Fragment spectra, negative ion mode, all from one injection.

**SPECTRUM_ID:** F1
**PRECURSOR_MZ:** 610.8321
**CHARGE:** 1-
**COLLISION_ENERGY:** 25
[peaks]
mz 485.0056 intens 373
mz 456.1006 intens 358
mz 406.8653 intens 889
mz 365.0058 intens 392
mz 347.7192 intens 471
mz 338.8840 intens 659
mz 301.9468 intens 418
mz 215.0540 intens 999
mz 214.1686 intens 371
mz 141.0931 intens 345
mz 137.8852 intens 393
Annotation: Not annotated. Retention time: 5.2 min.

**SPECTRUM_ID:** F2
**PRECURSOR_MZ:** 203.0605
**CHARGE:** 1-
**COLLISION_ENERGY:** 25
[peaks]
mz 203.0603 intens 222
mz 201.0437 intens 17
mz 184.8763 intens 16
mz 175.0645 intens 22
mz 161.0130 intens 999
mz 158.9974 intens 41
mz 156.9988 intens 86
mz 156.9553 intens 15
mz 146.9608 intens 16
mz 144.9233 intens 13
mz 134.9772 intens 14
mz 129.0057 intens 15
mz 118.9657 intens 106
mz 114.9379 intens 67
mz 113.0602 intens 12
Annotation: No annotation. Retention time: 5.4 min.

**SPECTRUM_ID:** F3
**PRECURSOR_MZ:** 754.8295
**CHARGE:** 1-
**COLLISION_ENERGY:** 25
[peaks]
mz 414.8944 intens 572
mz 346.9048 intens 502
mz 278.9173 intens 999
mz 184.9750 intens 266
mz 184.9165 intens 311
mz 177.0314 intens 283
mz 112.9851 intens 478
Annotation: Unassigned. Retention time: 5.5 min.

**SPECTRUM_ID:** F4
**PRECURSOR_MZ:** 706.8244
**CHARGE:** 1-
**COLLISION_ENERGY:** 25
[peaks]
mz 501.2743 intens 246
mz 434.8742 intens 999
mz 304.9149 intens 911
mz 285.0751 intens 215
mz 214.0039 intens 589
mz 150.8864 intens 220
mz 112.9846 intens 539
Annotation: No annotation. Retention time: 5.6 min.

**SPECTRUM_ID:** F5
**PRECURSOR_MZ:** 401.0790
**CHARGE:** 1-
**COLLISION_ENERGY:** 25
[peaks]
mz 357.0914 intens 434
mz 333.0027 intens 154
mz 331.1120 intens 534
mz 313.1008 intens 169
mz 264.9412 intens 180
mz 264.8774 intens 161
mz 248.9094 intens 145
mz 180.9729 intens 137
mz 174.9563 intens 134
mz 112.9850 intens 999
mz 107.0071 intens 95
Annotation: No annotation. Retention time: 5.6 min.

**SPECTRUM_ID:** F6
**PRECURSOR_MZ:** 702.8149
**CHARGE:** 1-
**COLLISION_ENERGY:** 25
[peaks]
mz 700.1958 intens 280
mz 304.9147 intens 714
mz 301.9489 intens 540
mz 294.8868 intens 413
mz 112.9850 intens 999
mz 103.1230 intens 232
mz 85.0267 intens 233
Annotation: Not annotated. Retention time: 5.7 min.

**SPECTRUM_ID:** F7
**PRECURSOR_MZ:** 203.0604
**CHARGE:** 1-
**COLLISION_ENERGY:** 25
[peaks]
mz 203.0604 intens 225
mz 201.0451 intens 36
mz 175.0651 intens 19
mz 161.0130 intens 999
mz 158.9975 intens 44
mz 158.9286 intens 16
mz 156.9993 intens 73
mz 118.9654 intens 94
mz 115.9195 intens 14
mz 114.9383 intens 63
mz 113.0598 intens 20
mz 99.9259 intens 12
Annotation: Unknown. Retention time: 6.0 min.

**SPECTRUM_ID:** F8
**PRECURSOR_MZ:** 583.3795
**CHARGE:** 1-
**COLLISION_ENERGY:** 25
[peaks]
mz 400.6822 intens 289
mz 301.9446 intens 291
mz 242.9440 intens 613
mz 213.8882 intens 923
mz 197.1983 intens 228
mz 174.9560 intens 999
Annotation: No confident match or formula. Retention time: 6.1 min.

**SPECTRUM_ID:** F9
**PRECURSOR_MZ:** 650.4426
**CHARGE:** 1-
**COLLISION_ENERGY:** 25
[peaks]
mz 590.4207 intens 866 C31H61NO7P- (loss of C2H4O2)
mz 569.5989 intens 119
mz 481.4593 intens 144
mz 378.8604 intens 136
mz 365.3430 intens 999 C24H45O2-
mz 330.8161 intens 131
mz 310.9326 intens 342
mz 242.9437 intens 684
mz 174.9560 intens 447
mz 122.0727 intens 124
Annotation: [M+HCOO]- of LPC 24:1, C32H64NO7P (rule-based lipid annotation). Double-bond position and branching are not determined. Retention time: 6.1 min.

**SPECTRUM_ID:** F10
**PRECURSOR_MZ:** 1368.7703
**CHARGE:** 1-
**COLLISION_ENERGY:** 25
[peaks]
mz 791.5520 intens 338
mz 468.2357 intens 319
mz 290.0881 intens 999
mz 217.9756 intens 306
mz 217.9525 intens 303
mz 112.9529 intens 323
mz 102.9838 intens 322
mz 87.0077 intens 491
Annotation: No confident match or formula. Retention time: 6.1 min.

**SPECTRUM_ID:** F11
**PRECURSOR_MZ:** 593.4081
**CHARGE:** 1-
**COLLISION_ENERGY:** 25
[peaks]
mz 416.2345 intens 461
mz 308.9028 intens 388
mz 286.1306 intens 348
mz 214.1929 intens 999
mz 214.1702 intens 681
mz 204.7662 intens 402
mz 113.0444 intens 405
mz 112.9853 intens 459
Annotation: No annotation. Retention time: 6.2 min.

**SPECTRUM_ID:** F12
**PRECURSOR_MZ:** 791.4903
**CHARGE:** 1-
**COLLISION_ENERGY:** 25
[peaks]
mz 791.4862 intens 184 C44H72O10P- (precursor)
mz 420.5013 intens 56
mz 327.2345 intens 474 C22H31O2-
mz 283.2435 intens 160 C21H31-
mz 253.2184 intens 999 C16H29O2-
mz 229.1974 intens 75 C17H25-
mz 170.1158 intens 51
Annotation: Ion C44H72O10P-, likely [M-H]- of C44H73O10P; structure open. Retention time: 6.2 min.

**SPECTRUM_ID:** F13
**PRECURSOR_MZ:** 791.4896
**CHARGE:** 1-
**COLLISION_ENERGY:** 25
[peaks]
mz 791.4901 intens 192 C44H72O10P- (precursor)
mz 661.5198 intens 20
mz 565.8414 intens 20
mz 565.7252 intens 19
mz 340.1302 intens 22
mz 327.2342 intens 205 C22H31O2-
mz 283.2433 intens 94 C21H31-
mz 277.8563 intens 17
mz 267.8926 intens 18
mz 253.2182 intens 999 C16H29O2-
mz 229.1948 intens 23
mz 217.2688 intens 25
mz 164.1168 intens 19
mz 152.9955 intens 85 C3H6O5P-
mz 126.8459 intens 17
mz 82.8671 intens 18
Annotation: PG 16:1_22:6, C44H73O10P, [M-H]-; phosphatidylglycerol (or its isomer BMP) by its class-specific fragments. Retention time: 6.3 min.

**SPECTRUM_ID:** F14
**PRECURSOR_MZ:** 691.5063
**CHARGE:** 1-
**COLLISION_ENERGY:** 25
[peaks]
mz 631.4833 intens 999 C34H68N2O6P- (loss of C2H4O2)
mz 492.7308 intens 78
mz 484.2766 intens 85
mz 383.8730 intens 70
mz 349.7178 intens 74
mz 227.2024 intens 151 C14H27O2-
mz 168.0431 intens 231 C4H11NO4P-
mz 150.1489 intens 65
mz 112.9849 intens 170
mz 108.8587 intens 77
mz 96.0981 intens 61
Annotation: [M+HCOO]- of SM 30:1;O2, C35H71N2O6P (rule-based lipid annotation). Sum composition; the individual chains are not resolved. Retention time: 6.4 min.

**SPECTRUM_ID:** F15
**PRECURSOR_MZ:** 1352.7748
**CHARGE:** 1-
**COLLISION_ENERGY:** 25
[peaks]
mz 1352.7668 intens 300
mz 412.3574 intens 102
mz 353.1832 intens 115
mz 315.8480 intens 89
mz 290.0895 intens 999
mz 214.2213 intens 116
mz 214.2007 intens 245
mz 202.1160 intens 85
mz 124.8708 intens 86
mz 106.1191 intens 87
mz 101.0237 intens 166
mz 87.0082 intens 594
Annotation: Not annotated. Retention time: 6.4 min.

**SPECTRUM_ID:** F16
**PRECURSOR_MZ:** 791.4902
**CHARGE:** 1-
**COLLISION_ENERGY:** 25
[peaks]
mz 791.4916 intens 364 C44H72O10P- (precursor)
mz 520.9312 intens 27
mz 506.6887 intens 27
mz 327.2345 intens 477 C22H31O2-
mz 283.2437 intens 172 C21H31-
mz 253.2181 intens 999 C16H29O2-
mz 249.1833 intens 21
mz 215.1968 intens 50
mz 166.9970 intens 30
mz 152.9958 intens 107 C3H6O5P-
mz 112.9832 intens 26
Annotation: [M-H]- of PG 16:1_22:6, C44H73O10P (rule-based lipid annotation). Double-bond positions are not determined. Retention time: 6.4 min.

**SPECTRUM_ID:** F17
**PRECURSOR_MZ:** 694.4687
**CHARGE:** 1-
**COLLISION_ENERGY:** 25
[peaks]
mz 654.3621 intens 289
mz 634.4471 intens 499 C33H65NO8P- (loss of C2H4O2)
mz 359.0336 intens 256
mz 354.9224 intens 325
mz 255.2344 intens 480 C16H31O2-
mz 227.2020 intens 999 C14H27O2-
mz 199.1709 intens 589 C12H23O2-
mz 171.1387 intens 298 C10H19O2-
mz 131.9953 intens 233
mz 129.1634 intens 243
mz 112.9851 intens 296
Annotation: PC 26:0, C34H68NO8P, [M+HCOO]-; phosphatidylcholine by its class-specific fragments. Retention time: 6.6 min.

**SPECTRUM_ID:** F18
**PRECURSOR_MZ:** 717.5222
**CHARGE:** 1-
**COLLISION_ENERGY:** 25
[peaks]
mz 657.5005 intens 999 C36H70N2O6P- (loss of C2H4O2)
mz 353.7389 intens 22
mz 281.2498 intens 35
mz 253.2181 intens 475 C16H29O2-
mz 225.1874 intens 26
mz 216.2704 intens 31
mz 168.0429 intens 182 C4H11NO4P-
mz 112.9849 intens 28
mz 105.0734 intens 22
mz 78.9582 intens 73
Annotation: [M+HCOO]- of SM 32:2;O2, C37H73N2O6P (rule-based lipid annotation). Retention time: 6.6 min.

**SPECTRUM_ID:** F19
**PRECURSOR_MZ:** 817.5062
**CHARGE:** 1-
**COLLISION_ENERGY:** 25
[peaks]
mz 817.5104 intens 250 C46H74O10P- (precursor)
mz 458.1523 intens 85
mz 327.2342 intens 293 C22H31O2-
mz 283.2432 intens 83 C21H31-
mz 279.2338 intens 999 C18H31O2-
mz 199.1119 intens 71 C7H20O4P-
mz 112.9851 intens 111
Annotation: Ion C46H74O10P-, likely [M-H]- of C46H75O10P; structure open. Likely class: Glycerophospholipids. Retention time: 6.6 min.

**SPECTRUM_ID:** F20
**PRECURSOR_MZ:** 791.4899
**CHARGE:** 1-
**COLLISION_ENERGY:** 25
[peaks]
mz 791.4860 intens 510 C44H72O10P- (precursor)
mz 686.8825 intens 69
mz 327.2357 intens 366
mz 301.9074 intens 68
mz 283.2460 intens 193
mz 253.2185 intens 999 C16H29O2-
mz 236.9162 intens 73
mz 214.0986 intens 113
mz 214.0744 intens 159
mz 152.9953 intens 90 C3H6O5P-
mz 102.1298 intens 67
mz 86.9028 intens 60
mz 76.9671 intens 70
Annotation: Lipid: PG 16:1_22:6 (C44H73O10P, [M-H]-). Retention time: 6.6 min.

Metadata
Organism: Homo sapiens
Mass spectrometer: ABI Sciex 6600 TripleTOF
Study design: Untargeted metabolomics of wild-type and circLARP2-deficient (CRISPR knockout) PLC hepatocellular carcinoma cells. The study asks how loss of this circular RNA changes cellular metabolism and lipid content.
Genotype: wild type
Strain: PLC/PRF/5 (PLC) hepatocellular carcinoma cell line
Material: Cultured cells
Run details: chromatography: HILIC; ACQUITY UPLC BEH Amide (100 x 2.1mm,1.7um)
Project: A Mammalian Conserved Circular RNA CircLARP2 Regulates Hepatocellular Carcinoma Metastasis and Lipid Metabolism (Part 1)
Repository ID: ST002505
